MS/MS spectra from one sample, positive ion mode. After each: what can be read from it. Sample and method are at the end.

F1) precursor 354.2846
- Small [up to 5%]: 101.0968 / 104.0793 / 119.0708
- Medium [5 to 25%]: 59.0501 [C3H7O+] / 87.0448 [C4H7O2+] / 175.1333 [C9H19O3+ (loss of C8H21NO3)]
- Large [over 25%]: 103.0760 [C5H11O2+]
-> Likely formula C17H36O6 ([M+NH4]+, ion C17H40NO6+). Likely class: Organooxygen compounds. Retention time: 15.1 min.
Structure candidates for C17H36O6 [M+NH4]+, most likely first: CCCCOCCOCCOCOCCOCCOCCCC (42%); other (58%)

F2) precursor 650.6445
- Small [up to 5%]: 614.6257
- Medium [5 to 25%]: 82.0659 [C5H8N+] / 252.2691 [C17H34N+] / 265.2726 / 282.2798 [C18H36NO+] / 632.6356 [C42H82NO2+ (loss of H2O)] / 633.6387
- Large [over 25%]: 264.2690 [C18H34N+]
-> Fragments are those of a ceramide. Mass fits Cer 18:1;O2/24:0, C42H83NO3, as [M+H]+. Retention time: 15.1 min.

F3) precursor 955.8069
- Large [over 25%]: 67.0552 [C5H7+] / 69.0708 [C5H9+] / 81.0708 [C6H9+] / 83.0865 [C6H11+] / 88.1127 [C5H14N+] / 91.9312 / 93.0707 [C7H9+] / 95.0862 [C7H11+] / 109.1018 [C8H13+] / 367.3378 [C27H43+]
-> Composition C59H107N2O7+; not identified further. Another ion of the same compound would help confirm this. Retention time: 15.1 min.

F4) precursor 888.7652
- Large [over 25%]: 67.0551 [C5H7+] / 69.0708 [C5H9+] / 81.0707 [C6H9+] / 93.0707 [C7H9+] / 95.0863 [C7H11+] / 109.1018 [C8H13+] / 575.5049 [C37H67O4+] / 589.4830 [C37H65O5+] / 591.4996 [C37H67O5+] / 615.4991 [C39H67O5+]
-> Composition C55H102NO7+; not identified further. Likely class: Glycerolipids. Retention time: 15.2 min.

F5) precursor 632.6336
- Small [up to 5%]: 81.0707 / 91.9331 / 95.0862
- Medium [5 to 25%]: 82.0660 [C5H8N+] / 252.2688 [C17H34N+] / 265.2726 / 282.2795 [C18H36NO+] / 614.6277 [C42H80NO+ (loss of H2O)] / 632.6364 [C42H82NO2+ (precursor)]
- Large [over 25%]: 264.2690 [C18H34N+]
-> Composition C42H82NO2+; not identified further. Retention time: 15.2 min.

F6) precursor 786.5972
- Small [up to 5%]: 60.0817 / 81.0707 / 95.0862 / 185.0774 / 786.6017 [C44H85NO8P+ (precursor)]
- Medium [5 to 25%]: 86.0972 [C5H12N+] / 125.0003 [C2H6O4P+] / 367.3368 [C27H43+]
- Large [over 25%]: 184.0737
-> phosphatidylcholine; PC 36:2; C44H84NO8P; [M+H]+. Only the total of carbons and double bonds is known. Retention time: 15.2 min.

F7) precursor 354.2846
- Small [up to 5%]: 101.0968 / 104.0793 / 119.0707 / 163.1331
- Medium [5 to 25%]: 59.0501 [C3H7O+] / 87.0448 [C4H7O2+] / 175.1332 [C9H19O3+ (loss of C8H21NO3)]
- Large [over 25%]: 103.0760 [C5H11O2+]
-> Likely formula C17H36O6 ([M+NH4]+, ion C17H40NO6+). Likely class: Organooxygen compounds. Retention time: 15.2 min.
Structure candidates for C17H36O6 [M+NH4]+, most likely first: CCCCOCCOCCOCOCCOCCOCCCC (42%); other (58%)

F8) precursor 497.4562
- Medium [5 to 25%]: 91.9302 / 99.1176 [C7H15+] / 297.2429 [C18H33O3+]
- Large [over 25%]: 57.0708 [C4H9+] / 71.0864 [C5H11+] / 85.1020 [C6H13+] / 101.0604 [C5H9O2+] / 111.0447 [C6H7O2+] / 129.0551 [C6H9O3+] / 147.0655 [C6H11O4+]
-> Composition C31H61O4+; not identified further. Retention time: 15.2 min.

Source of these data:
Organism or sample type: Homo sapiens
Instrument: Q-Exactive
Preparation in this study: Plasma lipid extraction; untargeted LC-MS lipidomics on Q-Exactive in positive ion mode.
Clinical group: early-stage lung cancer
Method: positive mode LC-MS, Q-Exactive
Material: plasma
Dataset: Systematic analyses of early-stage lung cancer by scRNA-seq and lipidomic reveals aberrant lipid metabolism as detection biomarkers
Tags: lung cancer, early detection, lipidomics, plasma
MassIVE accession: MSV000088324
